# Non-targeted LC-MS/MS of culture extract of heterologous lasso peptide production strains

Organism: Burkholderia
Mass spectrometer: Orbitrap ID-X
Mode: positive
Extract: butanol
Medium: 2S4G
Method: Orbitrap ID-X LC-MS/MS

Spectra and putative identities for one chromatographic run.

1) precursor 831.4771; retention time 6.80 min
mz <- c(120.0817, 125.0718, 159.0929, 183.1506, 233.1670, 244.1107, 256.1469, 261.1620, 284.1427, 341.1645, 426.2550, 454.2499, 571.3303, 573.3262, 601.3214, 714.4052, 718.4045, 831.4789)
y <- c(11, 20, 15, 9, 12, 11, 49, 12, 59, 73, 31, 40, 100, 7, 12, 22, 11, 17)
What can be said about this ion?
No annotation.

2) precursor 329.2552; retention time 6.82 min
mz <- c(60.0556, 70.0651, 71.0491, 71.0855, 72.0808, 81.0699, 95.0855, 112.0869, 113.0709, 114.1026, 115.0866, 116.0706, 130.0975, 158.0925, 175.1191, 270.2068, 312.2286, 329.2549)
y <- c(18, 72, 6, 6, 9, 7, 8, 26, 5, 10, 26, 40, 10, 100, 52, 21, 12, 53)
ann <- c(NA, "C4H8N+", "C4H7O+", "C5H11+ (piece *CCCCC)", "C4H10N+", "C6H9+", "C7H11+", "C5H10N3+", "C5H9N2O+", "C5H12N3+", "C5H11N2O+", "C5H10NO2+", "C5H12N3O+ (C11H21NO2 lost)", "C6H12N3O2+ (piece *C(CCCN=C(N)N)C(=O)O)", "C6H15N4O2+ (piece *NC(CCCN=C(N)N)C(=O)O)", "C15H28NO3+ (piece *CCCC(NC(=O)CCCCCCCCC)C(=O)O)", "C16H30N3O3+ (NH3 lost)", "C16H33N4O3+ precursor")
What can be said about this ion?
Level 2: C10:0 N-Acyl Arginine | C16H32N4O3 | [M+H]+ | CCCCCCCCCC(=O)NC(CCCN=C(N)N)C(=O)O

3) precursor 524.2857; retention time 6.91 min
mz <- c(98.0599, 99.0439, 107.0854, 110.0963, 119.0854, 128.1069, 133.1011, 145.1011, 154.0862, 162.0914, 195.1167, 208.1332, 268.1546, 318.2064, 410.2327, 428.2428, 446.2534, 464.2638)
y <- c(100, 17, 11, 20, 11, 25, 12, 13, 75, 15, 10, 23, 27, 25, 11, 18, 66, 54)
ann <- c("C5H8NO+", "C5H7O2+", "C8H11+", "C7H12N+", "C9H11+", "C7H14NO+", "C10H13+", "C11H13+", "C8H12NO2+", "C10H12NO+", "C15H15+", "C12H18NO2+", "C14H22NO4+", "C19H28NO3+", "C25H32NO4+ (C2H10O5 lost)", "C25H34NO5+ (C2H8O4 lost)", "C25H36NO6+ (C2H6O3 lost)", "C25H38NO7+ (C2H4O2 lost)")
Which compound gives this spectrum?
Level 3: related to the [M+H]+ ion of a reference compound, CC(=O)OC(C)C=CC(=O)NC1CC(C)C(CC=C(C)C=CC2OC(C)(O)CC3(CO3)C2O)OC1C, with +O (+15.9949 Da). That gives C27H41NO9 ([M+H]+). Treat the relationship as a lead only.

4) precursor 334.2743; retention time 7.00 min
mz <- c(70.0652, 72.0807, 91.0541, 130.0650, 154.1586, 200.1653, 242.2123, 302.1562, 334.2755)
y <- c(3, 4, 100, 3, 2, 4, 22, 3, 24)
ann <- c(NA, NA, "C7H7+", NA, NA, NA, "C14H28NO2+ (C7H8 lost)", NA, "C21H36NO2+ precursor")
What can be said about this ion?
C21H36NO2+; most likely C21H36NO2 as [M]+. No structure assigned. Estimated probability 0.92.
Ranked candidates for C21H36NO2 [M]+: C[N+](C)(CCCCCCCCCCCC(=O)O)Cc1ccccc1 (in silico) (0.23) | none of these (0.77)

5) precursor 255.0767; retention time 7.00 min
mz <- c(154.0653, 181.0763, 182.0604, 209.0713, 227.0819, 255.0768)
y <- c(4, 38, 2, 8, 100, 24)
ann <- c(NA, "C12H9N2+ (C2H2O3 lost)", NA, "C13H9N2O+ (CH2O2 lost)", "C13H11N2O2+ (CO lost)", "C14H11N2O3+ precursor")
What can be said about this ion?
Composition C14H11N2O3+; not identified further. Estimated probability 1.00.

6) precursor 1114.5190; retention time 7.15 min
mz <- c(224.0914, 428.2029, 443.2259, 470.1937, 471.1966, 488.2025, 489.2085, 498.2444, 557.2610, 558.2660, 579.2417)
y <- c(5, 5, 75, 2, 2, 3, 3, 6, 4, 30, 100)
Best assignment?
No confident match or formula.

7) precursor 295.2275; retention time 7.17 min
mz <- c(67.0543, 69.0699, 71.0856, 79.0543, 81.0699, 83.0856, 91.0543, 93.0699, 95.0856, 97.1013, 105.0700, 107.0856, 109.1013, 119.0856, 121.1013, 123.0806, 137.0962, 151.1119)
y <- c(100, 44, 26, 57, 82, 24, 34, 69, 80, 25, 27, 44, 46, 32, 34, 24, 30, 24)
ann <- c("C5H7+", "C5H9+", "C5H11+", "C6H7+", "C6H9+", "C6H11+", "C7H7+", "C7H9+", "C7H11+", "C7H13+ (C11H18O3 lost)", "C8H9+ (C10H22O3 lost)", "C8H11+ (C10H20O3 lost)", "C8H13+ (C10H18O3 lost)", "C9H11+ (C9H20O3 lost)", "C9H13+ (C9H18O3 lost)", "C8H11O+ (C10H20O2 lost)", "C9H13O+ (C9H18O2 lost)", "C10H15O+ (C8H16O2 lost)")
Best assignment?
Composition C18H31O3+; not identified further. Estimated probability 1.00.

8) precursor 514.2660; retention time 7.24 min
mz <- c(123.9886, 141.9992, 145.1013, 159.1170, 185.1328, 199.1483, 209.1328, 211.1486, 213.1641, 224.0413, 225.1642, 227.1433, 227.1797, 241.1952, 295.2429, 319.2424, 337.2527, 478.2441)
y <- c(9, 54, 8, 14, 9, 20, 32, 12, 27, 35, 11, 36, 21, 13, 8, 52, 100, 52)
ann <- c(NA, "C2H8NO2S2+", "C11H13+", "C12H15+", "C14H17+", "C15H19+", "C16H17+", "C16H19+", "C16H21+", "C7H14NO3S2+", "C17H21+", "C16H19O+", "C17H23+", "C18H25+", "C22H31+", "C24H31+ (C2H13NO5S2 lost)", "C24H33O+ (C2H11NO4S2 lost)", "C26H40NO3S2+ (2 H2O lost)")
Annotation?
Level 3: related to the [M+H-H2O]+ ion of Taurocholic acid, CC(CCC(=O)NCCS(=O)(=O)O)C1CCC2C3C(O)CC4CC(O)CCC4(C)C3CC(O)C12C, with +S -O (+15.9772 Da). That gives C26H44NO5S2+. The formula is firmer than the structure.

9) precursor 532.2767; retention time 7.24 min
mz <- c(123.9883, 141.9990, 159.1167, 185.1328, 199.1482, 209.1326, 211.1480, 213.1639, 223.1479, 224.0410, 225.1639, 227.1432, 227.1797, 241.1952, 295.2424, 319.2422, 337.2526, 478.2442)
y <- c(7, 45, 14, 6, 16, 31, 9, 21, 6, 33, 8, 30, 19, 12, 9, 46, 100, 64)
ann <- c(NA, "C2H8NO2S2+", "C12H15+", "C14H17+", "C15H19+", "C16H17+", "C16H19+", "C16H21+", "C17H19+", "C7H14NO3S2+", "C17H21+", "C16H19O+", "C17H23+", "C18H25+", NA, "C24H31+", "C24H33O+ (C2H13NO5S2 lost)", "C26H40NO3S2+ (3 H2O lost)")
What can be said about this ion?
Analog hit: Taurocholic acid | CC(CCC(=O)NCCS(=O)(=O)O)C1CCC2C3C(O)CC4CC(O)CCC4(C)C3CC(O)C12C | [M+H]+ | delta +15.9772 | +S -O. Formula C26H45NO6S2, [M+H]+.

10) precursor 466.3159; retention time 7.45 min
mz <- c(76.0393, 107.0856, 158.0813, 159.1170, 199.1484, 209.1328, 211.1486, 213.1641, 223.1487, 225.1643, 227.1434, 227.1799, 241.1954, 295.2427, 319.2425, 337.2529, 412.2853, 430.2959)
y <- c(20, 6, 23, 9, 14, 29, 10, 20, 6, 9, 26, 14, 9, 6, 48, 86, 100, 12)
ann <- c("C2H6NO2+", "C8H11+", "C7H12NO3+ (piece *C(C)CCC(=O)NCC(=O)O)", "C12H15+", "C15H19+", "C16H17+", "C16H19+", "C16H21+", "C17H19+", "C17H21+", "C16H19O+", "C17H23+", "C18H25+", NA, "C24H31+ (C2H13NO6 lost)", "C24H33O+ (C2H11NO5 lost)", "C26H38NO3+ (3 H2O lost)", "C26H40NO4+ (2 H2O lost)")
Best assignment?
Putatively glycocholic acid (C26H43NO6, [M+H]+): CC(CCC(=O)NCC(=O)O)C1CCC2C3C(O)CC4CC(O)CCC4(C)C3CC(O)C12C. Compound class: Steroids and steroid derivatives.

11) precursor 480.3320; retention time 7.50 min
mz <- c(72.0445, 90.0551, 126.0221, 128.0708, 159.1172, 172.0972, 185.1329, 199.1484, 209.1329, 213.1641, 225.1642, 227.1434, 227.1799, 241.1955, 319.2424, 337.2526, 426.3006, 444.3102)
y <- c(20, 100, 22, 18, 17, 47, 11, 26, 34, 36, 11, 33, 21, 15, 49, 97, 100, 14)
ann <- c(NA, "C3H8NO2+", NA, NA, "C12H15+", "C8H14NO3+", "C14H17+", "C15H19+", "C16H17+", "C16H21+", "C17H21+", "C16H19O+", "C17H23+", "C18H25+", "C24H31+ (C3H15NO6 lost)", "C24H33O+ (C3H13NO5 lost)", "C27H40NO3+ (3 H2O lost)", "C27H42NO4+ (2 H2O lost)")
What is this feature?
C27H45NO6, seen as [M+H]+. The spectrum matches Ala-CA, CC(NC(=O)CCC(C)C1CCC2C3C(O)CC4CC(O)CCC4(C)C3CC(O)C12C)C(=O)O (MSI level 2). Ambiguous: Cholylsarcosine (CC(CCC(=O)N(C)CC(=O)O)C1CCC2C3C(O)CC4CC(O)CCC4(C)C3CC(O)C12C) fits too.

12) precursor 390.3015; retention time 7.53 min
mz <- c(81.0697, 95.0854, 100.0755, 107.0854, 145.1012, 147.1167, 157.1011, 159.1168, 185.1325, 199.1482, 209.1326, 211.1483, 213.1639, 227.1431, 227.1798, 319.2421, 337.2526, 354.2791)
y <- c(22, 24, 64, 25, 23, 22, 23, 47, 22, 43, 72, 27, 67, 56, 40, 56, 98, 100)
ann <- c("C6H9+", "C7H11+", "C5H10NO+", "C8H11+", "C11H13+", "C11H15+", "C12H13+", "C12H15+", "C14H17+", "C15H19+ (C9H21NO3 lost)", "C16H17+ (C8H23NO3 lost)", "C16H19+ (C8H21NO3 lost)", "C16H21+ (C8H19NO3 lost)", NA, "C17H23+ (C7H17NO3 lost)", "C24H31+ (H9NO3 lost)", "C24H33O+ (2 H2O + NH3 lost)", "C24H36NO+ (2 H2O lost)")
Best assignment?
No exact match. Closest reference: glycocholic acid, CC(CCC(=O)NCC(=O)O)C1CCC2C3C(O)CC4CC(O)CCC4(C)C3CC(O)C12C ([M+H-H2O]+ 448.3057), shifted by -58.0055 (-C2H2O2). That gives C24H40NO3+.

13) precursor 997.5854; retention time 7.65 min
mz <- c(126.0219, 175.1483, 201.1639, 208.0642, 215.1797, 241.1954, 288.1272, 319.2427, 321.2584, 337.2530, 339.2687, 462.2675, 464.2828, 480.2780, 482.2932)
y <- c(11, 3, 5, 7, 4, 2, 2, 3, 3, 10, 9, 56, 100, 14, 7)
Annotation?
Not annotated.

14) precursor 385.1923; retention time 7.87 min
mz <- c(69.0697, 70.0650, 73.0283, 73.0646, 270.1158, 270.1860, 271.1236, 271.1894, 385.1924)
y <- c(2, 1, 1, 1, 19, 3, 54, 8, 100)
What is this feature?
No confident match or formula.

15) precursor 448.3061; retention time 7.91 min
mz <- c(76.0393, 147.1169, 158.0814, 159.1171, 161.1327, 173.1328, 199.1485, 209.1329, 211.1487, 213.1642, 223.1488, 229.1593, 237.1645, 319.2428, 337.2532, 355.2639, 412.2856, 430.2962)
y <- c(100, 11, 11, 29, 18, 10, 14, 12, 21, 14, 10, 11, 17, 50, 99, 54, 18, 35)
ann <- c("C2H6NO2+", "C11H15+", "C7H12NO3+", "C12H15+", "C12H17+", "C13H17+", "C15H19+", "C16H17+", "C16H19+", "C16H21+", "C17H19+", "C16H21O+", "C18H21+", "C24H31+ (C2H11NO5 lost)", "C24H33O+ (C2H9NO4 lost)", "C24H35O2+ (C2H7NO3 lost)", "C26H38NO3+ (2 H2O lost)", "C26H40NO4+ (H2O lost)")
What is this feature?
[M+H-H2O]+ of C26H43NO6: glycocholic acid, CC(CCC(=O)NCC(=O)O)C1CCC2C3C(O)CC4CC(O)CCC4(C)C3CC(O)C12C, or an isomer much like it. Class: Steroids and steroid derivatives. Estimated probability 0.91.
Ranked candidates for C26H43NO6 [M+H-H2O]+: glycocholic acid, CC(CCC(=O)NCC(=O)O)C1CCC2C3C(O)CC4CC(O)CCC4(C)C3CC(O)C12C (0.34) | CC(CCC(=O)NCC(=O)O)C1CCC2C3(O)CCC4CC(O)CCC4(C)C3CC(O)C12C (0.05) | none of these (0.61)

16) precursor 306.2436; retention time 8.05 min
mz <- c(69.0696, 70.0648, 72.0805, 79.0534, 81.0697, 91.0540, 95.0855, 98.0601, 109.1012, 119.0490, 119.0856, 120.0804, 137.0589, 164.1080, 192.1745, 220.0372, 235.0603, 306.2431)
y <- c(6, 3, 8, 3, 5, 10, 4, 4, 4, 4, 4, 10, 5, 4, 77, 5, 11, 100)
ann <- c("C5H9+", "C4H8N+", "C4H10N+", "C6H7+", "C6H9+", "C7H7+", "C7H11+", "C5H8NO+", "C8H13+ (C11H19NO2 lost)", "C8H7O+ (C11H25NO lost)", "C9H11+ (C10H21NO2 lost)", "C8H10N+ (C11H22O2 lost)", "C8H9O2+ (C11H23N lost)", "C10H14NO+ (C9H18O lost)", "C13H22N+ (C6H10O2 lost)", NA, NA, "C19H32NO2+ precursor")
Identity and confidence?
Composition C19H32NO2+; not identified further. Estimated probability 0.94.

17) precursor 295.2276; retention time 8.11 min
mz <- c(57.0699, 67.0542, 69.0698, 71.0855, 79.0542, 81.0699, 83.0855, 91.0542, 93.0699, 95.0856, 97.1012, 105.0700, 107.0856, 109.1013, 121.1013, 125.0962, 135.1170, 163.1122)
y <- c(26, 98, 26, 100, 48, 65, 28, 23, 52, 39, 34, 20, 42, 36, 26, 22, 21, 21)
ann <- c("C4H9+", "C5H7+", "C5H9+", "C5H11+", "C6H7+", "C6H9+", "C6H11+", "C7H7+", "C7H9+", "C7H11+", "C7H13+ (C11H18O3 lost)", "C8H9+ (C10H22O3 lost)", "C8H11+ (C10H20O3 lost)", "C8H13+ (C10H18O3 lost)", "C9H13+ (C9H18O3 lost)", "C8H13O+ (C10H18O2 lost)", "C10H15+ (C8H16O3 lost)", "C11H15O+ (C7H16O2 lost)")
Which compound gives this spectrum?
Composition C18H31O3+; not identified further. Estimated probability 1.00.

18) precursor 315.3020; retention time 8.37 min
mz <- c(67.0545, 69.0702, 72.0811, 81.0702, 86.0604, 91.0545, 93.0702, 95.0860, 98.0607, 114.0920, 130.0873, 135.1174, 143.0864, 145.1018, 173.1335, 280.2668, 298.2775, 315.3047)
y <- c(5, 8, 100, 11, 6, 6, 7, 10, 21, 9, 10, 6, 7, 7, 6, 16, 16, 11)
ann <- c("C5H7+", "C5H9+", "C4H10N+", "C6H9+", "C4H8NO+", "C7H7+", "C7H9+", "C7H11+", "C5H8NO+", "C6H12NO+", NA, "C10H15+ (C8H24N2O2 lost)", NA, "C11H13+ (C7H26N2O2 lost)", "C13H17+ (C5H22N2O2 lost)", NA, NA, NA)
Annotation?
C18H39N2O2+; most likely C18H38N2O2 as [M+H]+. No structure assigned. Class: Fatty Acyls. Estimated probability 0.95.

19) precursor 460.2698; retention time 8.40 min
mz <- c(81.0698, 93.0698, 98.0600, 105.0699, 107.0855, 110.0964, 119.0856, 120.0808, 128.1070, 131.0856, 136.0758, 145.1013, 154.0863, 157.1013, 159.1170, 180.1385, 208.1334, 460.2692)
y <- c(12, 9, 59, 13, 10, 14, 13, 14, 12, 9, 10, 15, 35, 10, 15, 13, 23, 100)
ann <- c("C6H9+", "C7H9+", "C5H8NO+", "C8H9+", "C8H11+", "C7H12N+", "C9H11+", "C8H10N+", "C7H14NO+", "C10H11+", "C8H10NO+", "C11H13+", "C8H12NO2+", "C12H13+", "C12H15+", "C11H18NO+", "C12H18NO2+", "C26H38NO6+ precursor")
Annotation?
Composition C26H38NO6+; not identified further. Estimated probability 1.00.

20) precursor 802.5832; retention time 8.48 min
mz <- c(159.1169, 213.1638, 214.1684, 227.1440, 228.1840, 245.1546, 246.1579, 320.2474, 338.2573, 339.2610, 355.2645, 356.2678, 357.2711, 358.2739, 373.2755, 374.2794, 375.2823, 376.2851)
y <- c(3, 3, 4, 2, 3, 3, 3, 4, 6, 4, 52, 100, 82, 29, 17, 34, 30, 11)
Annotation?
No confident match or formula.

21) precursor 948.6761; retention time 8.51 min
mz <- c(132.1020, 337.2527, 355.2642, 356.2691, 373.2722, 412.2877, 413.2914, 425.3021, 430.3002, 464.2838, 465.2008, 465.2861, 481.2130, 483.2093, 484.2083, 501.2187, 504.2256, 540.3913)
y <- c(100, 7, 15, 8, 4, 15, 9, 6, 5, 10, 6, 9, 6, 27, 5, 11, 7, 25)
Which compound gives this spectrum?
No annotation.

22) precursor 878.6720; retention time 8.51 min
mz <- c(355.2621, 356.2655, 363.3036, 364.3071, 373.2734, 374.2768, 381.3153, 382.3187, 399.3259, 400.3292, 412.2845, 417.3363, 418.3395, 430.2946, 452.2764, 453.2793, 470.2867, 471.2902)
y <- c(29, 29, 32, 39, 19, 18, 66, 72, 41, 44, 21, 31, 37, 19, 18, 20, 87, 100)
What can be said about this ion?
Unknown.

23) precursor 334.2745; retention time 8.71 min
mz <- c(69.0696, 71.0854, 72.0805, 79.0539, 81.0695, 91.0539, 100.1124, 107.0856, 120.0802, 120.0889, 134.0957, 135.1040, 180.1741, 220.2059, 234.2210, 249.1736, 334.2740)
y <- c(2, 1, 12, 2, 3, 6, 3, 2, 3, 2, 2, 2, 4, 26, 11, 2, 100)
ann <- c("C5H9+", "C5H11+", "C4H10N+", "C6H7+", "C6H9+", "C7H7+", "C6H14N+", "C8H11+", "C8H10N+", NA, "C9H12N+", NA, "C12H22N+ (C9H14O2 lost)", "C15H26N+ (C6H10O2 lost)", "C16H28N+ (C5H8O2 lost)", NA, "C21H36NO2+ precursor")
Annotation?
Composition C21H36NO2+; not identified further. Estimated probability 0.99.

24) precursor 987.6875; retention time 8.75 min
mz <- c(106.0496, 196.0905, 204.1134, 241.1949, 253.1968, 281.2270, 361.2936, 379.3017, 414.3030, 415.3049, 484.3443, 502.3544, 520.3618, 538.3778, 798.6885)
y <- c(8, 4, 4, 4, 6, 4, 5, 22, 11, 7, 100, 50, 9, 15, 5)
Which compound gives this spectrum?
No annotation.

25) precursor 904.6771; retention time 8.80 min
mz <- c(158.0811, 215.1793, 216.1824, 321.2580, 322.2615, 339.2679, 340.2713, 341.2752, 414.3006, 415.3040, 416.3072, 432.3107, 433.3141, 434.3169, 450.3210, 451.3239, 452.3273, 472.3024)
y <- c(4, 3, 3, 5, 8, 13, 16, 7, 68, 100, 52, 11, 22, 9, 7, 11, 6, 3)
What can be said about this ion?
Not annotated.

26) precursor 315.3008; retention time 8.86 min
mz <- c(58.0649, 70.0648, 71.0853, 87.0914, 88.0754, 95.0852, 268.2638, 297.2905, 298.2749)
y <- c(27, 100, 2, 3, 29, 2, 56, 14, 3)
ann <- c("C3H8N+", "C4H8N+", NA, NA, "C4H10NO+", NA, "C17H34NO+ (CH5NO lost)", "C18H37N2O+ (H2O lost)", NA)
Best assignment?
C18H39N2O2+; most likely C18H38N2O2 as [M+H]+. No structure assigned. Estimated probability 0.99.

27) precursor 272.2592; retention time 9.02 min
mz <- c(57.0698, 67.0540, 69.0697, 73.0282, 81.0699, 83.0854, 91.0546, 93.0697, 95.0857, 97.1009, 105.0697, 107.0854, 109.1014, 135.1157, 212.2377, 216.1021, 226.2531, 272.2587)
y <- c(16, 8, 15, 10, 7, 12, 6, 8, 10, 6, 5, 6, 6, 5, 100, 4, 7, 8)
ann <- c("C4H9+", "C5H7+", "C5H9+", "C3H5O2+ (C13H29N lost)", "C6H9+ (C10H25NO2 lost)", "C6H11+ (C10H23NO2 lost)", "C7H7+ (C9H27NO2 lost)", "C7H9+ (C9H25NO2 lost)", "C7H11+ (C9H23NO2 lost)", "C7H13+ (C9H21NO2 lost)", "C8H9+ (C8H25NO2 lost)", "C8H11+ (C8H23NO2 lost)", "C8H13+ (C8H21NO2 lost)", NA, "C14H30N+ (C2H4O2 lost)", NA, "C15H32N+ (CH2O2 lost)", "C16H34NO2+ precursor")
Which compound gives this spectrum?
C16H34NO2+; most likely C16H33NO2 as [M+H]+. No structure assigned. Class: Carboxylic acids and derivatives. Estimated probability 0.91.

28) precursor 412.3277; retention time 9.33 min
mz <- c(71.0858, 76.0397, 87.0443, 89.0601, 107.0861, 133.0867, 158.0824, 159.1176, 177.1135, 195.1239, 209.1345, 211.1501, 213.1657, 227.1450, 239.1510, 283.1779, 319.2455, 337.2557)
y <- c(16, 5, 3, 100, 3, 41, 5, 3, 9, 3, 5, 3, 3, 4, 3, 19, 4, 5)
ann <- c("C5H11+", NA, NA, "C4H9O2+", NA, "C6H13O3+", NA, NA, NA, NA, NA, NA, NA, NA, NA, NA, NA, NA)
Best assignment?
C20H46NO7+; most likely C20H42O7 as [M+NH4]+. No structure assigned. Class: Organooxygen compounds. Estimated probability 0.94.
Ranked candidates for C20H42O7 [M+NH4]+: CCCCCCCCOCCOCCOCCOCCOCCOCCO (0.47) | CCCCC(CC)COCCOCCOCCOCCOCCOCCO (0.04) | none of these (0.49)

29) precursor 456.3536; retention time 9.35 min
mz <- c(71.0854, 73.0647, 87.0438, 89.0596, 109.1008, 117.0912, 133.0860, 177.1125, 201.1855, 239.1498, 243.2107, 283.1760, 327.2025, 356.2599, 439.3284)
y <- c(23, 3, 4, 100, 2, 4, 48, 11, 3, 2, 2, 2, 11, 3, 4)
ann <- c("C5H11+", NA, NA, "C4H9O2+", NA, NA, "C6H13O3+", "C8H17O4+", NA, NA, NA, NA, "C14H31O8+ (C8H19N lost)", NA, NA)
Identity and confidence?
C22H50NO8+; most likely C22H46O8 as [M+NH4]+. No structure assigned. Class: Organooxygen compounds. Estimated probability 0.99.
Ranked candidates for C22H46O8 [M+NH4]+: CCCCCCCCOCCOCCOCCOCCOCCOCCOCCO (0.47) | CCCCC(CC)COCCOCCOCCOCCOCCOCCOCCO (0.09) | none of these (0.44)
